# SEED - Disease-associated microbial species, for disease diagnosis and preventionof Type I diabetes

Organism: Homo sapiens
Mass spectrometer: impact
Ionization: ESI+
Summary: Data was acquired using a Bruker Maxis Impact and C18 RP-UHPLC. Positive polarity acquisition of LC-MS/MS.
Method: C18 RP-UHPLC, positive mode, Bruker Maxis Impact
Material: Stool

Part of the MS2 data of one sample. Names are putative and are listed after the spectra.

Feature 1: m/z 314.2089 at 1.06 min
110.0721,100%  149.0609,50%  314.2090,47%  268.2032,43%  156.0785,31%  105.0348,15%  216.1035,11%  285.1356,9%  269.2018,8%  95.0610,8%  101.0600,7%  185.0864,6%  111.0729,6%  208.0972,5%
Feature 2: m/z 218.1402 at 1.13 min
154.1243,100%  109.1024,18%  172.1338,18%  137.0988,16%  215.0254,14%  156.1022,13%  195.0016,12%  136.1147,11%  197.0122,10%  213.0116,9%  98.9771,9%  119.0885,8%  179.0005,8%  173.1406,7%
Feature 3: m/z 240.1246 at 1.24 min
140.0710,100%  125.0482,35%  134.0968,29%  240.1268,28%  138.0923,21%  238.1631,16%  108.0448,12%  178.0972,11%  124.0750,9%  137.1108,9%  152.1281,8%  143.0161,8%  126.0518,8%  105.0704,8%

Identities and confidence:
1 (314.2089): Composition C15H28N3O4+; not identified further. Likely class: Carboxylic acids and derivatives.
Assigned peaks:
- 95.0610: C5H7N2+
- 101.0600: C5H9O2+
- 105.0348: C7H5O+
- 110.0721: C5H8N3+
- 149.0609: C9H9O2+
- 156.0785: C6H10N3O2+
- 268.2032: C14H26N3O2+
- 314.2090: precursor
2 (218.1402): Composition C10H20NO4+; not identified further.
Assigned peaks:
- 109.1024: C8H13+
- 154.1243: C9H16NO+
- 156.1022: C8H14NO2+
- 172.1338: C9H18NO2+
3 (240.1246): Composition C12H18NO4+; not identified further.
Assigned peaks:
- 105.0704: C8H9+
- 108.0448: C6H6NO+
- 125.0482: C6H7NO2+•
- 134.0968: C9H12N+
- 138.0923: C8H12NO+
- 140.0710: C7H10NO2+
- 240.1268: precursor
